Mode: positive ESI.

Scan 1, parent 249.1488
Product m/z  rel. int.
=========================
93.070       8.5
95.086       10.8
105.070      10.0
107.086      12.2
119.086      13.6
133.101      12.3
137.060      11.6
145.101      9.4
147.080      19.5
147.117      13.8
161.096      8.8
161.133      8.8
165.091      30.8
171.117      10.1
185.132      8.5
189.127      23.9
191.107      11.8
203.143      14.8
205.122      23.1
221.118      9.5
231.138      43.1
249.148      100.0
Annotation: Ion formula C15H21O3+; adduct and structure open. Eluted at 9.1 min.
Peak assignments: 93.070: C7H9+ (C8H12O3 lost) | 95.086: C7H11+ (C8H10O3 lost) | 105.070: C8H9+ (C7H12O3 lost) | 107.086: C8H11+ (C7H10O3 lost) | 119.086: C9H11+ (C6H10O3 lost) | 137.060: C8H9O2+ (C7H12O lost) | 145.101: C11H13+ (C4H8O3 lost) | 147.080: C10H11O+ (C5H10O2 lost) | 147.117: C11H15+ (C4H6O3 lost) | 161.096: C11H13O+ (C4H8O2 lost) | 161.133: C12H17+ (C3H4O3 lost) | 165.091: C10H13O2+ (C5H8O lost) | 171.117: C13H15+ (C2H6O3 lost) | 185.132: C14H17+ (CH2O2 + H2O lost) | 189.127: C13H17O+ (C2H4O2 lost) | 191.107: C12H15O2+ (C3H6O lost) | 203.143: C14H19O+ (CH2O2 lost) | 205.122: C13H17O2+ (C2H4O lost) | 221.118: C13H17O3+ (C2H4 lost) | 231.138: C15H19O2+ (H2O lost) | 249.148: C15H21O3+ (precursor)

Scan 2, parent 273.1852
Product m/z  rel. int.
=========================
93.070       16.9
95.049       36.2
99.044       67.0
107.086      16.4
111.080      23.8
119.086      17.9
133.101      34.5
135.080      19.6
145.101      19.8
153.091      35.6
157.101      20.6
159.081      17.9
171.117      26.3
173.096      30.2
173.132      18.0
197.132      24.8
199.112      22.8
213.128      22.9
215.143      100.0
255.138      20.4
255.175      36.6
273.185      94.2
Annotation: Ion formula C18H25O2+; adduct and structure open. Eluted at 9.2 min.
Peak assignments: 93.070: C7H9+ (C11H16O2 lost) | 95.049: C6H7O+ (C12H18O lost) | 99.044: C5H7O2+ (C13H18 lost) | 107.086: C8H11+ (C10H14O2 lost) | 111.080: C7H11O+ (C11H14O lost) | 119.086: C9H11+ (C9H14O2 lost) | 135.080: C9H11O+ (C9H14O lost) | 145.101: C11H13+ (C7H12O2 lost) | 153.091: C9H13O2+ (C9H12 lost) | 157.101: C12H13+ (C6H12O2 lost) | 159.081: C11H11O+ (C7H14O lost) | 171.117: C13H15+ (C5H10O2 lost) | 173.096: C12H13O+ (C6H12O lost) | 173.132: C13H17+ (C5H8O2 lost) | 197.132: C15H17+ (C3H8O2 lost) | 199.112: C14H15O+ (C4H10O lost) | 213.128: C15H17O+ (C3H8O lost) | 215.143: C15H19O+ (C3H6O lost) | 255.175: C18H23O+ (H2O lost) | 273.185: C18H25O2+ (precursor)

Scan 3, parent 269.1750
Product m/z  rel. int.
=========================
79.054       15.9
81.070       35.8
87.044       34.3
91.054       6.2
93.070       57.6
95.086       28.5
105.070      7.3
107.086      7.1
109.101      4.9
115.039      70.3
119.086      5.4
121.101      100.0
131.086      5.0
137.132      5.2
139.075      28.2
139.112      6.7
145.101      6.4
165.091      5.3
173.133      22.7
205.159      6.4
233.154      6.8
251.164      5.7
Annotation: Ion formula C15H25O4+; adduct and structure open. Eluted at 9.0 min.
Peak assignments: 79.054: C6H7+ (C9H18O4 lost) | 81.070: C6H9+ (C9H16O4 lost) | 87.044: C4H7O2+ (C11H18O2 lost) | 91.054: C7H7+ (C8H18O4 lost) | 93.070: C7H9+ (C8H16O4 lost) | 95.086: C7H11+ (C8H14O4 lost) | 105.070: C8H9+ (C7H16O4 lost) | 107.086: C8H11+ (C7H14O4 lost) | 109.101: C8H13+ (C7H12O4 lost) | 115.039: C5H7O3+ (C10H18O lost) | 119.086: C9H11+ (C6H14O4 lost) | 131.086: C10H11+ (C5H14O4 lost) | 137.132: C10H17+ (C5H8O4 lost) | 139.075: C8H11O2+ (C7H14O2 lost) | 139.112: C9H15O+ (C6H10O3 lost) | 145.101: C11H13+ (C4H12O4 lost) | 165.091: C10H13O2+ (C5H12O2 lost) | 173.133: C13H17+ (C2H8O4 lost) | 205.159: C14H21O+ (CH2O2 + H2O lost) | 233.154: C15H21O2+ (2 H2O lost) | 251.164: C15H23O3+ (H2O lost)

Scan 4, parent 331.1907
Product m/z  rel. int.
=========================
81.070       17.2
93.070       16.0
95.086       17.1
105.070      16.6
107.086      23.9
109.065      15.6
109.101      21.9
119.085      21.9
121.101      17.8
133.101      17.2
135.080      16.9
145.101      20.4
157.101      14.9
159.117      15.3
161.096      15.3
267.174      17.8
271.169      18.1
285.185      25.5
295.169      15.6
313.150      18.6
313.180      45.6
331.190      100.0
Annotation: Ion formula C20H27O4+; adduct and structure open. Eluted at 9.1 min.
Peak assignments: 81.070: C6H9+ | 93.070: C7H9+ | 95.086: C7H11+ | 105.070: C8H9+ | 107.086: C8H11+ | 109.065: C7H9O+ | 109.101: C8H13+ | 119.085: C9H11+ | 135.080: C9H11O+ (C11H16O3 lost) | 145.101: C11H13+ (C9H14O4 lost) | 157.101: C12H13+ (C8H14O4 lost) | 159.117: C12H15+ (C8H12O4 lost) | 161.096: C11H13O+ (C9H14O3 lost) | 267.174: C19H23O+ (CH2O2 + H2O lost) | 271.169: C18H23O2+ (C2H4O2 lost) | 285.185: C19H25O2+ (CH2O2 lost) | 295.169: C20H23O2+ (2 H2O lost) | 313.180: C20H25O3+ (H2O lost) | 331.190: C20H27O4+ (precursor)
Chance of each structure for C20H26O4 [M+H]+: Sarcostolide C, CC1=CC(=O)CC2=CC(OC2=O)C(C(C)C)CC(=O)C(C)=CCC1: 15% | something else: 85%

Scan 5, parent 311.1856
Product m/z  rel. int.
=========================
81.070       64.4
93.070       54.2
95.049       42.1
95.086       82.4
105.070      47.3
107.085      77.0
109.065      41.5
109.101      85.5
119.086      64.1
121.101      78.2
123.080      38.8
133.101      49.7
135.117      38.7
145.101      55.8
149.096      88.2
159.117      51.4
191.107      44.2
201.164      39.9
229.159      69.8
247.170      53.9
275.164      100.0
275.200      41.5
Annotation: Ion formula C17H27O5+; adduct and structure open. Eluted at 9.1 min.
Peak assignments: 81.070: C6H9+ | 93.070: C7H9+ | 95.049: C6H7O+ | 95.086: C7H11+ | 105.070: C8H9+ | 107.085: C8H11+ | 109.065: C7H9O+ | 109.101: C8H13+ | 119.086: C9H11+ (C8H16O5 lost) | 123.080: C8H11O+ (C9H16O4 lost) | 135.117: C10H15+ (C7H12O5 lost) | 145.101: C11H13+ (C6H14O5 lost) | 149.096: C10H13O+ (C7H14O4 lost) | 159.117: C12H15+ (C5H12O5 lost) | 191.107: C12H15O2+ (C5H12O3 lost) | 201.164: C15H21+ (C2H6O5 lost) | 229.159: C16H21O+ (CH6O4 lost) | 247.170: C16H23O2+ (CH2O2 + H2O lost) | 275.164: C17H23O3+ (2 H2O lost)

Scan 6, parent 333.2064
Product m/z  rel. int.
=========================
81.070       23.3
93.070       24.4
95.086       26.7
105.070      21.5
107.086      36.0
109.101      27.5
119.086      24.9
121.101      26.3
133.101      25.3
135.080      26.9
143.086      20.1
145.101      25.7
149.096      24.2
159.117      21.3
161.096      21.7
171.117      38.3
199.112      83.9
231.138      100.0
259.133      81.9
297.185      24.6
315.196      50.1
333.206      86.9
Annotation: Level 3: related to the [M+H-H2O]+ ion of a known compound, CC1CCC2(C)C(CO)=CCCC2C1(C)CCC(=CC(=O)O)CO, with +O -H2 (+13.9793 Da). Ion formula C20H29O4+. Treat the relationship as a lead only. Eluted at 9.1 min.
Peak assignments: 81.070: C6H9+ | 93.070: C7H9+ | 95.086: C7H11+ | 105.070: C8H9+ | 107.086: C8H11+ | 109.101: C8H13+ | 119.086: C9H11+ | 135.080: C9H11O+ (C11H18O3 lost) | 143.086: C11H11+ (C9H18O4 lost) | 145.101: C11H13+ (C9H16O4 lost) | 149.096: C10H13O+ (C10H16O3 lost) | 159.117: C12H15+ (C8H14O4 lost) | 161.096: C11H13O+ (C9H16O3 lost) | 171.117: C13H15+ (C7H14O4 lost) | 199.112: C14H15O+ (C6H14O3 lost) | 231.138: C15H19O2+ (C5H10O2 lost) | 259.133: C16H19O3+ (C4H10O lost) | 297.185: C20H25O2+ (2 H2O lost) | 315.196: C20H27O3+ (H2O lost) | 333.206: C20H29O4+ (precursor)

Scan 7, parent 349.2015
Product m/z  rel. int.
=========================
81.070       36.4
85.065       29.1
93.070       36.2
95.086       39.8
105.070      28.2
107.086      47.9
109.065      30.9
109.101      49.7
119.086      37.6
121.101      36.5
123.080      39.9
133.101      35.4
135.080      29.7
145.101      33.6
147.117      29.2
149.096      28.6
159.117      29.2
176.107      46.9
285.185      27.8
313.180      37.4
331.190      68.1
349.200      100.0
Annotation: Tentative composition C20H29O5+. Eluted at 9.0 min.
Peak assignments: 81.070: C6H9+ | 85.065: C5H9O+ | 93.070: C7H9+ | 95.086: C7H11+ | 105.070: C8H9+ | 107.086: C8H11+ | 109.065: C7H9O+ | 109.101: C8H13+ | 119.086: C9H11+ | 123.080: C8H11O+ | 135.080: C9H11O+ | 145.101: C11H13+ | 147.117: C11H15+ | 149.096: C10H13O+ | 159.117: C12H15+ (C8H14O5 lost) | 285.185: C19H25O2+ (CH2O2 + H2O lost) | 313.180: C20H25O3+ (2 H2O lost) | 331.190: C20H27O4+ (H2O lost) | 349.200: C20H29O5+ (precursor)

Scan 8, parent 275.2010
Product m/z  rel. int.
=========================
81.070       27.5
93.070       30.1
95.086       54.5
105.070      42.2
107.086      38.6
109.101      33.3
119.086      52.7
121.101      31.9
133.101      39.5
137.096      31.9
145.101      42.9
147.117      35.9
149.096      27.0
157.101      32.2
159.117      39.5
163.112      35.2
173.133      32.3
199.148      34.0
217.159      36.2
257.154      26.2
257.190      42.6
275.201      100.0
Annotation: Ion formula C18H27O2+; adduct and structure open. Eluted at 9.2 min.
Peak assignments: 81.070: C6H9+ (C12H18O2 lost) | 93.070: C7H9+ (C11H18O2 lost) | 95.086: C7H11+ (C11H16O2 lost) | 105.070: C8H9+ (C10H18O2 lost) | 107.086: C8H11+ (C10H16O2 lost) | 109.101: C8H13+ (C10H14O2 lost) | 119.086: C9H11+ (C9H16O2 lost) | 137.096: C9H13O+ (C9H14O lost) | 145.101: C11H13+ (C7H14O2 lost) | 147.117: C11H15+ (C7H12O2 lost) | 149.096: C10H13O+ (C8H14O lost) | 157.101: C12H13+ (C6H14O2 lost) | 159.117: C12H15+ (C6H12O2 lost) | 163.112: C11H15O+ (C7H12O lost) | 173.133: C13H17+ (C5H10O2 lost) | 199.148: C15H19+ (C3H8O2 lost) | 217.159: C15H21O+ (C3H6O lost) | 257.190: C18H25O+ (H2O lost) | 275.201: C18H27O2+ (precursor)

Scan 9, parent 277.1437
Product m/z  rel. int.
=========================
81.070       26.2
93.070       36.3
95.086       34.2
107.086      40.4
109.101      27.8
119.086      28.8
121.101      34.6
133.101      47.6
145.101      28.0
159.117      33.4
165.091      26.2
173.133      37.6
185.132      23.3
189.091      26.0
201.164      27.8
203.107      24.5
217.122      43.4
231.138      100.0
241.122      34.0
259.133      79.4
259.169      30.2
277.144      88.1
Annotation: Ion formula C16H21O4+; adduct and structure open. Eluted at 9.1 min.
Peak assignments: 81.070: C6H9+ (C10H12O4 lost) | 93.070: C7H9+ (C9H12O4 lost) | 95.086: C7H11+ (C9H10O4 lost) | 107.086: C8H11+ (C8H10O4 lost) | 109.101: C8H13+ (C8H8O4 lost) | 119.086: C9H11+ (C7H10O4 lost) | 145.101: C11H13+ (C5H8O4 lost) | 159.117: C12H15+ (C4H6O4 lost) | 165.091: C10H13O2+ (C6H8O2 lost) | 173.133: C13H17+ (C3H4O4 lost) | 185.132: C14H17+ (C2H4O4 lost) | 189.091: C12H13O2+ (C4H8O2 lost) | 203.107: C13H15O2+ (C3H6O2 lost) | 217.122: C14H17O2+ (C2H4O2 lost) | 231.138: C15H19O2+ (CH2O2 lost) | 241.122: C16H17O2+ (2 H2O lost) | 259.133: C16H19O3+ (H2O lost) | 277.144: C16H21O4+ (precursor)

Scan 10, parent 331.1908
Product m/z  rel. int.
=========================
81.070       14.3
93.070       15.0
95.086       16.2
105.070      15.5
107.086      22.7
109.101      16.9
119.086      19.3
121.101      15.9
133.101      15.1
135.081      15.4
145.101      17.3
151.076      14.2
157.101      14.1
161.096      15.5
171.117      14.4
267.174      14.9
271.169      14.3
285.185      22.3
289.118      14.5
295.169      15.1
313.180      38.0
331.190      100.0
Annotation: Ion formula C20H27O4+; adduct and structure open. Eluted at 9.0 min.
Peak assignments: 81.070: C6H9+ | 93.070: C7H9+ | 95.086: C7H11+ | 105.070: C8H9+ | 107.086: C8H11+ | 109.101: C8H13+ | 119.086: C9H11+ | 135.081: C9H11O+ (C11H16O3 lost) | 145.101: C11H13+ (C9H14O4 lost) | 151.076: C9H11O2+ (C11H16O2 lost) | 157.101: C12H13+ (C8H14O4 lost) | 161.096: C11H13O+ (C9H14O3 lost) | 171.117: C13H15+ (C7H12O4 lost) | 267.174: C19H23O+ (CH2O2 + H2O lost) | 271.169: C18H23O2+ (C2H4O2 lost) | 285.185: C19H25O2+ (CH2O2 lost) | 295.169: C20H23O2+ (2 H2O lost) | 313.180: C20H25O3+ (H2O lost) | 331.190: C20H27O4+ (precursor)

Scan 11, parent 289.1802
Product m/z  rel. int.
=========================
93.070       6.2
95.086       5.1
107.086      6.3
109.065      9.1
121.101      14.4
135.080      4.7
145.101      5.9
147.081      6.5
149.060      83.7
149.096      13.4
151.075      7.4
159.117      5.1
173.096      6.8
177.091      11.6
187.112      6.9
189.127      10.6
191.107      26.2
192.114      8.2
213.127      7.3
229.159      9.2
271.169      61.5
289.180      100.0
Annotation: Ion formula C18H25O3+; adduct and structure open. Eluted at 9.0 min.
Peak assignments: 93.070: C7H9+ (C11H16O3 lost) | 95.086: C7H11+ (C11H14O3 lost) | 107.086: C8H11+ (C10H14O3 lost) | 109.065: C7H9O+ (C11H16O2 lost) | 135.080: C9H11O+ (C9H14O2 lost) | 145.101: C11H13+ (C7H12O3 lost) | 147.081: C10H11O+ (C8H14O2 lost) | 149.060: C9H9O2+ (C9H16O lost) | 149.096: C10H13O+ (C8H12O2 lost) | 151.075: C9H11O2+ (C9H14O lost) | 159.117: C12H15+ (C6H10O3 lost) | 173.096: C12H13O+ (C6H12O2 lost) | 177.091: C11H13O2+ (C7H12O lost) | 187.112: C13H15O+ (C5H10O2 lost) | 189.127: C13H17O+ (C5H8O2 lost) | 191.107: C12H15O2+ (C6H10O lost) | 213.127: C15H17O+ (C3H8O2 lost) | 229.159: C16H21O+ (C2H4O2 lost) | 271.169: C18H23O2+ (H2O lost) | 289.180: C18H25O3+ (precursor)

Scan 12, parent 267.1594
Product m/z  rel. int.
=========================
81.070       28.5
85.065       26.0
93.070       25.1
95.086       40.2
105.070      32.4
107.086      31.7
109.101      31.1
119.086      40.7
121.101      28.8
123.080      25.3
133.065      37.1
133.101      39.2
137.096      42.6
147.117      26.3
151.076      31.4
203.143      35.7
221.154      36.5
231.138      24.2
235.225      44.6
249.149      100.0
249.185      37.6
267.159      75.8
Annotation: Ion formula C15H23O4+; adduct and structure open. Eluted at 9.0 min.
Peak assignments: 81.070: C6H9+ (C9H14O4 lost) | 85.065: C5H9O+ (C10H14O3 lost) | 93.070: C7H9+ (C8H14O4 lost) | 95.086: C7H11+ (C8H12O4 lost) | 105.070: C8H9+ (C7H14O4 lost) | 107.086: C8H11+ (C7H12O4 lost) | 109.101: C8H13+ (C7H10O4 lost) | 119.086: C9H11+ (C6H12O4 lost) | 123.080: C8H11O+ (C7H12O3 lost) | 133.065: C9H9O+ (C6H14O3 lost) | 137.096: C9H13O+ (C6H10O3 lost) | 147.117: C11H15+ (C4H8O4 lost) | 151.076: C9H11O2+ (C6H12O2 lost) | 203.143: C14H19O+ (CH2O2 + H2O lost) | 221.154: C14H21O2+ (CH2O2 lost) | 231.138: C15H19O2+ (2 H2O lost) | 249.149: C15H21O3+ (H2O lost) | 267.159: C15H23O4+ (precursor)
Chance of each structure: Dihydroartemisinin, CC1CCC2C(C)C(O)OC3OC4(C)CCC1C32OO4 as [M+H-H2O]+: 16% | Deoxyartemisinin, CC1CCC2C(C)C(=O)OC3OC4(C)CCC1C32O4 as [M+H]+: 9% | CC1=COC2OC3(C)CCC4C(C)CCC1C24OO3 as [M+H]+: 4% | something else: 71%

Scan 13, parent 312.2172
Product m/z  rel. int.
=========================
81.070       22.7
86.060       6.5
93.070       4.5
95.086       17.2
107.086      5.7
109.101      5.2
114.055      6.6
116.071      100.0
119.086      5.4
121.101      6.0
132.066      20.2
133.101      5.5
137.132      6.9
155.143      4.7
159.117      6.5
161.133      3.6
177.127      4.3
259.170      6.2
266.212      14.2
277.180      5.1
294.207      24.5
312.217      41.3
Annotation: Ion formula C17H30NO4+; adduct and structure open. Eluted at 9.1 min.
Peak assignments: 81.070: C6H9+ | 86.060: C4H8NO+ | 93.070: C7H9+ | 95.086: C7H11+ | 107.086: C8H11+ | 109.101: C8H13+ | 114.055: C5H8NO2+ (C12H22O2 lost) | 116.071: C5H10NO2+ (C12H20O2 lost) | 119.086: C9H11+ (C8H19NO4 lost) | 132.066: C5H10NO3+ (C12H20O lost) | 137.132: C10H17+ (C7H13NO4 lost) | 155.143: C10H19O+ (C7H11NO3 lost) | 159.117: C12H15+ (C5H15NO4 lost) | 177.127: C12H17O+ (C5H13NO3 lost) | 259.170: C17H23O2+ (2 H2O + NH3 lost) | 266.212: C16H28NO2+ (CH2O2 lost) | 277.180: C17H25O3+ (H2O + NH3 lost) | 294.207: C17H28NO3+ (H2O lost) | 312.217: C17H30NO4+ (precursor)

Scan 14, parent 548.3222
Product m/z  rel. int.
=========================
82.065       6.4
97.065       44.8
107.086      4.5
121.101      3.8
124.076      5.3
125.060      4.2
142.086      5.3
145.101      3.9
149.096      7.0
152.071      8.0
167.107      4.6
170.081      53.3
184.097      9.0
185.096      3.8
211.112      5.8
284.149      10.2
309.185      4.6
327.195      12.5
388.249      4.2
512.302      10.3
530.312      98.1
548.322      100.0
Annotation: Ion formula C30H46NO8+; adduct and structure open. Eluted at 9.1 min.
Peak assignments: 82.065: C5H8N+ | 97.065: C6H9O+ | 107.086: C8H11+ | 124.076: C7H10NO+ | 125.060: C7H9O2+ | 142.086: C7H12NO2+ | 149.096: C10H13O+ | 152.071: C8H10NO2+ | 167.107: C10H15O2+ | 170.081: C8H12NO3+ | 184.097: C9H14NO3+ | 211.112: C15H15O+ | 284.149: C14H22NO5+ | 309.185: C21H25O2+ | 327.195: C21H27O3+ | 388.249: C23H34NO4+ (C7H12O4 lost) | 512.302: C30H42NO6+ (2 H2O lost) | 530.312: C30H44NO7+ (H2O lost) | 548.322: C30H46NO8+ (precursor)

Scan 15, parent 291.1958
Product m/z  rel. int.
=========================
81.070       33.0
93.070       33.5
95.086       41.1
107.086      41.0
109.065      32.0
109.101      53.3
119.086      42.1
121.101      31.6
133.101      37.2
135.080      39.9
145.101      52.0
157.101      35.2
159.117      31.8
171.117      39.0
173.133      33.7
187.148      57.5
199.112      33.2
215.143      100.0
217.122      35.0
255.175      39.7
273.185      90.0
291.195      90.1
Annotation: Ion formula C18H27O3+; adduct and structure open. Eluted at 9.0 min.
Peak assignments: 81.070: C6H9+ | 93.070: C7H9+ (C11H18O3 lost) | 95.086: C7H11+ (C11H16O3 lost) | 107.086: C8H11+ (C10H16O3 lost) | 109.065: C7H9O+ (C11H18O2 lost) | 109.101: C8H13+ (C10H14O3 lost) | 119.086: C9H11+ (C9H16O3 lost) | 135.080: C9H11O+ (C9H16O2 lost) | 145.101: C11H13+ (C7H14O3 lost) | 157.101: C12H13+ (C6H14O3 lost) | 159.117: C12H15+ (C6H12O3 lost) | 171.117: C13H15+ (C5H12O3 lost) | 173.133: C13H17+ (C5H10O3 lost) | 187.148: C14H19+ (C4H8O3 lost) | 215.143: C15H19O+ (C3H8O2 lost) | 217.122: C14H17O2+ (C4H10O lost) | 255.175: C18H23O+ (2 H2O lost) | 273.185: C18H25O2+ (H2O lost) | 291.195: C18H27O3+ (precursor)

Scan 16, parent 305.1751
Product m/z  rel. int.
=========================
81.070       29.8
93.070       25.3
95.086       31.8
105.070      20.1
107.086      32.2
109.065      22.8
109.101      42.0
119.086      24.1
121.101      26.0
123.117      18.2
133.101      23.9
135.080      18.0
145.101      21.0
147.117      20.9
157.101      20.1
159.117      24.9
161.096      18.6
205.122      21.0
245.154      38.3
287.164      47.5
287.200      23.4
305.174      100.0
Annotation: Ion formula C18H25O4+; adduct and structure open. Eluted at 9.0 min.
Peak assignments: 81.070: C6H9+ | 93.070: C7H9+ | 95.086: C7H11+ | 105.070: C8H9+ | 107.086: C8H11+ (C10H14O4 lost) | 109.065: C7H9O+ (C11H16O3 lost) | 109.101: C8H13+ (C10H12O4 lost) | 119.086: C9H11+ (C9H14O4 lost) | 123.117: C9H15+ (C9H10O4 lost) | 135.080: C9H11O+ (C9H14O3 lost) | 145.101: C11H13+ (C7H12O4 lost) | 147.117: C11H15+ (C7H10O4 lost) | 157.101: C12H13+ (C6H12O4 lost) | 159.117: C12H15+ (C6H10O4 lost) | 161.096: C11H13O+ (C7H12O3 lost) | 205.122: C13H17O2+ (C5H8O2 lost) | 245.154: C16H21O2+ (C2H4O2 lost) | 287.164: C18H23O3+ (H2O lost) | 305.174: C18H25O4+ (precursor)

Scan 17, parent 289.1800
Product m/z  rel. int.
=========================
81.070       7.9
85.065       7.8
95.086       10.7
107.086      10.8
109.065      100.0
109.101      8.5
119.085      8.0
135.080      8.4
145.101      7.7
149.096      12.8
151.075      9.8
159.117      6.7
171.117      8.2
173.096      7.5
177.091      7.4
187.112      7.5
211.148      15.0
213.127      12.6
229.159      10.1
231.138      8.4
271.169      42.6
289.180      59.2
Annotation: Ion formula C18H25O3+; adduct and structure open. Eluted at 9.1 min.
Peak assignments: 81.070: C6H9+ | 85.065: C5H9O+ | 95.086: C7H11+ (C11H14O3 lost) | 107.086: C8H11+ (C10H14O3 lost) | 109.065: C7H9O+ (C11H16O2 lost) | 109.101: C8H13+ (C10H12O3 lost) | 119.085: C9H11+ (C9H14O3 lost) | 135.080: C9H11O+ (C9H14O2 lost) | 145.101: C11H13+ (C7H12O3 lost) | 149.096: C10H13O+ (C8H12O2 lost) | 151.075: C9H11O2+ (C9H14O lost) | 159.117: C12H15+ (C6H10O3 lost) | 171.117: C13H15+ (C5H10O3 lost) | 173.096: C12H13O+ (C6H12O2 lost) | 177.091: C11H13O2+ (C7H12O lost) | 187.112: C13H15O+ (C5H10O2 lost) | 211.148: C16H19+ (C2H6O3 lost) | 213.127: C15H17O+ (C3H8O2 lost) | 229.159: C16H21O+ (C2H4O2 lost) | 231.138: C15H19O2+ (C3H6O lost) | 271.169: C18H23O2+ (H2O lost) | 289.180: C18H25O3+ (precursor)

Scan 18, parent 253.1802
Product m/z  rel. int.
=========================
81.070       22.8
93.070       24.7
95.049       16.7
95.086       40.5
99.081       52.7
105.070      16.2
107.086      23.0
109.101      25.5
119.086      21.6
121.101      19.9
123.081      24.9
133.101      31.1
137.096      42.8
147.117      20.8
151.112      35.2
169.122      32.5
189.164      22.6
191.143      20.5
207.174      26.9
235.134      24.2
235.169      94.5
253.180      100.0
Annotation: Ion formula C15H25O3+; adduct and structure open. Eluted at 9.0 min.
Peak assignments: 81.070: C6H9+ (C9H16O3 lost) | 93.070: C7H9+ (C8H16O3 lost) | 95.049: C6H7O+ (C9H18O2 lost) | 95.086: C7H11+ (C8H14O3 lost) | 99.081: C6H11O+ (C9H14O2 lost) | 105.070: C8H9+ (C7H16O3 lost) | 107.086: C8H11+ (C7H14O3 lost) | 109.101: C8H13+ (C7H12O3 lost) | 119.086: C9H11+ (C6H14O3 lost) | 123.081: C8H11O+ (C7H14O2 lost) | 137.096: C9H13O+ (C6H12O2 lost) | 147.117: C11H15+ (C4H10O3 lost) | 151.112: C10H15O+ (C5H10O2 lost) | 169.122: C10H17O2+ (C5H8O lost) | 189.164: C14H21+ (CH2O2 + H2O lost) | 191.143: C13H19O+ (C2H6O2 lost) | 207.174: C14H23O+ (CH2O2 lost) | 235.169: C15H23O2+ (H2O lost) | 253.180: C15H25O3+ (precursor)

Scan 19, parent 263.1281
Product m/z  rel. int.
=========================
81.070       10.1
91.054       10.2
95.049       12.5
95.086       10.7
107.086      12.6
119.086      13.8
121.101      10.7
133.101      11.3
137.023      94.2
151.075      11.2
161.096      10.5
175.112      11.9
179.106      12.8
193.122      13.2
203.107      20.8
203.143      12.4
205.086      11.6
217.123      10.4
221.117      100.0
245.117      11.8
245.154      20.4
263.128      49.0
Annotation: Ion formula C15H19O4+; adduct and structure open. Eluted at 9.0 min.
Peak assignments: 81.070: C6H9+ (C9H10O4 lost) | 91.054: C7H7+ (C8H12O4 lost) | 95.049: C6H7O+ (C9H12O3 lost) | 95.086: C7H11+ (C8H8O4 lost) | 107.086: C8H11+ (C7H8O4 lost) | 119.086: C9H11+ (C6H8O4 lost) | 137.023: C7H5O3+ (C8H14O lost) | 151.075: C9H11O2+ (C6H8O2 lost) | 161.096: C11H13O+ (C4H6O3 lost) | 175.112: C12H15O+ (C3H4O3 lost) | 179.106: C11H15O2+ (C4H4O2 lost) | 193.122: C12H17O2+ (C3H2O2 lost) | 203.107: C13H15O2+ (C2H4O2 lost) | 205.086: C12H13O3+ (C3H6O lost) | 217.123: C14H17O2+ (CH2O2 lost) | 221.117: C13H17O3+ (C2H2O lost) | 245.117: C15H17O3+ (H2O lost) | 263.128: C15H19O4+ (precursor)

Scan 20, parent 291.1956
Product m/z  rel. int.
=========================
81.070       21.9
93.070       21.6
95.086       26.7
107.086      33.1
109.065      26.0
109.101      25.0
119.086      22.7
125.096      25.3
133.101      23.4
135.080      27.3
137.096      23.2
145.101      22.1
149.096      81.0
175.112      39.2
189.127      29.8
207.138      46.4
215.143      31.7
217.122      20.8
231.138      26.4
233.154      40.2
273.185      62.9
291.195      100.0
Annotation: Ion formula C18H27O3+; adduct and structure open. Eluted at 9.1 min.
Peak assignments: 81.070: C6H9+ | 93.070: C7H9+ (C11H18O3 lost) | 95.086: C7H11+ (C11H16O3 lost) | 107.086: C8H11+ (C10H16O3 lost) | 109.065: C7H9O+ (C11H18O2 lost) | 109.101: C8H13+ (C10H14O3 lost) | 119.086: C9H11+ (C9H16O3 lost) | 125.096: C8H13O+ (C10H14O2 lost) | 135.080: C9H11O+ (C9H16O2 lost) | 137.096: C9H13O+ (C9H14O2 lost) | 145.101: C11H13+ (C7H14O3 lost) | 149.096: C10H13O+ (C8H14O2 lost) | 175.112: C12H15O+ (C6H12O2 lost) | 189.127: C13H17O+ (C5H10O2 lost) | 207.138: C13H19O2+ (C5H8O lost) | 215.143: C15H19O+ (C3H8O2 lost) | 217.122: C14H17O2+ (C4H10O lost) | 231.138: C15H19O2+ (C3H8O lost) | 233.154: C15H21O2+ (C3H6O lost) | 273.185: C18H25O2+ (H2O lost) | 291.195: C18H27O3+ (precursor)

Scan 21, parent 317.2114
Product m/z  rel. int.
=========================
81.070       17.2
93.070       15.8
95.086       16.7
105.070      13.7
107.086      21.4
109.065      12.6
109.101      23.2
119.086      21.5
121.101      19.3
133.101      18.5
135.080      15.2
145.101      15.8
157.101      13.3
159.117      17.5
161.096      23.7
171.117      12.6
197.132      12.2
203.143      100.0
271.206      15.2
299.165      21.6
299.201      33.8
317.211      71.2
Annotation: Ion formula C20H29O3+; adduct and structure open. Eluted at 9.2 min.
Peak assignments: 81.070: C6H9+ | 93.070: C7H9+ | 95.086: C7H11+ | 105.070: C8H9+ | 107.086: C8H11+ | 109.065: C7H9O+ | 109.101: C8H13+ | 119.086: C9H11+ (C11H18O3 lost) | 135.080: C9H11O+ (C11H18O2 lost) | 145.101: C11H13+ (C9H16O3 lost) | 157.101: C12H13+ (C8H16O3 lost) | 159.117: C12H15+ (C8H14O3 lost) | 161.096: C11H13O+ (C9H16O2 lost) | 171.117: C13H15+ (C7H14O3 lost) | 197.132: C15H17+ (C5H12O3 lost) | 203.143: C14H19O+ (C6H10O2 lost) | 271.206: C19H27O+ (CH2O2 lost) | 299.201: C20H27O2+ (H2O lost) | 317.211: C20H29O3+ (precursor)

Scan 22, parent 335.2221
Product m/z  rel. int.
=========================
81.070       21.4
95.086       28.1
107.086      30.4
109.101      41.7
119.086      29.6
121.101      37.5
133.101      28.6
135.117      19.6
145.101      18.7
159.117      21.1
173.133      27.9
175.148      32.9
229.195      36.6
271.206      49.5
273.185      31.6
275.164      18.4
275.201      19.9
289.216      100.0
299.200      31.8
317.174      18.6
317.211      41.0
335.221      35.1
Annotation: Level 3: related to the [M+H-2H2O]+ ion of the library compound, CC1CCC2(CO)C(C(=O)O)=CCCC2C1(C)CCC(CO)CCO, with +O (+15.9949 Da). Ion formula C20H31O4+. Treat the relationship as a lead only. Eluted at 9.0 min.
Peak assignments: 81.070: C6H9+ | 95.086: C7H11+ | 107.086: C8H11+ | 109.101: C8H13+ | 119.086: C9H11+ | 135.117: C10H15+ | 145.101: C11H13+ (C9H18O4 lost) | 159.117: C12H15+ (C8H16O4 lost) | 173.133: C13H17+ (C7H14O4 lost) | 175.148: C13H19+ (C7H12O4 lost) | 229.195: C17H25+ (C3H6O4 lost) | 271.206: C19H27O+ (CH2O2 + H2O lost) | 289.216: C19H29O2+ (CH2O2 lost) | 299.200: C20H27O2+ (2 H2O lost) | 317.211: C20H29O3+ (H2O lost) | 335.221: C20H31O4+ (precursor)

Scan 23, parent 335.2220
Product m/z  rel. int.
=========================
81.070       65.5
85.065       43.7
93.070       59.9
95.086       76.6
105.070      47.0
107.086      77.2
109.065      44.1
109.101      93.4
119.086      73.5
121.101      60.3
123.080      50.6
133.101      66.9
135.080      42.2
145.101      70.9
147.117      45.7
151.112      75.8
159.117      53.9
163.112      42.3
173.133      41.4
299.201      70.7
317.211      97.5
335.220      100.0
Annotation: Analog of 6-Oxocativic acid (CC1=CC(=O)C2C(C)(C)CCCC2(C)C1CCC(C)CC(=O)O); mass difference +13.9793, +O -H2. Ion C20H31O4+, neutral C20H30O4. The link is tentative. Eluted at 9.2 min.
Peak assignments: 81.070: C6H9+ | 93.070: C7H9+ | 95.086: C7H11+ | 105.070: C8H9+ | 107.086: C8H11+ | 109.065: C7H9O+ | 109.101: C8H13+ | 119.086: C9H11+ | 123.080: C8H11O+ | 135.080: C9H11O+ | 145.101: C11H13+ (C9H18O4 lost) | 147.117: C11H15+ (C9H16O4 lost) | 151.112: C10H15O+ (C10H16O3 lost) | 159.117: C12H15+ (C8H16O4 lost) | 163.112: C11H15O+ (C9H16O3 lost) | 173.133: C13H17+ (C7H14O4 lost) | 299.201: C20H27O2+ (2 H2O lost) | 317.211: C20H29O3+ (H2O lost) | 335.220: C20H31O4+ (precursor)

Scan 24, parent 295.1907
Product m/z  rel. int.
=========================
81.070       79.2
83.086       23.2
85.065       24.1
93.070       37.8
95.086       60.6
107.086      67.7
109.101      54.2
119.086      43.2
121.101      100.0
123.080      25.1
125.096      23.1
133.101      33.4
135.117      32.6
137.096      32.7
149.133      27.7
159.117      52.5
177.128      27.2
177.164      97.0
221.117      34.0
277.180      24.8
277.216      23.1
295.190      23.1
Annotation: Ion formula C17H27O4+; adduct and structure open. Eluted at 9.1 min.
Peak assignments: 81.070: C6H9+ | 83.086: C6H11+ | 85.065: C5H9O+ | 93.070: C7H9+ | 95.086: C7H11+ | 107.086: C8H11+ (C9H16O4 lost) | 109.101: C8H13+ (C9H14O4 lost) | 119.086: C9H11+ (C8H16O4 lost) | 123.080: C8H11O+ (C9H16O3 lost) | 125.096: C8H13O+ (C9H14O3 lost) | 135.117: C10H15+ (C7H12O4 lost) | 137.096: C9H13O+ (C8H14O3 lost) | 149.133: C11H17+ (C6H10O4 lost) | 159.117: C12H15+ (C5H12O4 lost) | 177.128: C12H17O+ (C5H10O3 lost) | 177.164: C13H21+ (C4H6O4 lost) | 221.117: C13H17O3+ (C4H10O lost) | 277.180: C17H25O3+ (H2O lost) | 295.190: C17H27O4+ (precursor)

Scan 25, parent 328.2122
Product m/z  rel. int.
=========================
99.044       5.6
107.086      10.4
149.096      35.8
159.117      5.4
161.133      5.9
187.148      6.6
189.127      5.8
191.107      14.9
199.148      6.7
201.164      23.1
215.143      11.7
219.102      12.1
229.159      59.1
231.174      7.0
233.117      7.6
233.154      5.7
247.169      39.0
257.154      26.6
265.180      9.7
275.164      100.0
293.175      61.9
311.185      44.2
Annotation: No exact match. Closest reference: Isolactarorufin, CC1(C)CC2C(C1)C(C)(O)C13CC1(COC3=O)C2O ([M+NH4]+ 284.1856), shifted by +44.0262 (+C2H4O). So [M+NH4]+ of C17H26O5. Treat the relationship as a lead only. Eluted at 9.1 min.
Peak assignments: 99.044: C5H7O2+ | 107.086: C8H11+ | 149.096: C10H13O+ (C7H17NO4 lost) | 159.117: C12H15+ (C5H15NO5 lost) | 161.133: C12H17+ (C5H13NO5 lost) | 215.143: C15H19O+ (C2H11NO4 lost) | 229.159: C16H21O+ (CH9NO4 lost) | 233.154: C15H21O2+ (C2H9NO3 lost) | 247.169: C16H23O2+ (CH7NO3 lost) | 257.154: C17H21O2+ (H9NO3 lost) | 265.180: C16H25O3+ (CH5NO2 lost) | 275.164: C17H23O3+ (2 H2O + NH3 lost) | 293.175: C17H25O4+ (H2O + NH3 lost) | 311.185: C17H27O5+ (NH3 lost)

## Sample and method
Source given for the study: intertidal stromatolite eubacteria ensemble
Mass spectrometer: Q Exactive
Run details: material: pool water (dissolved organic matter); site: S8; extract: methanol (100%); setting: stromatolite barrage pool; method: C18 reverse phase, positive ESI, Q Exactive
Study: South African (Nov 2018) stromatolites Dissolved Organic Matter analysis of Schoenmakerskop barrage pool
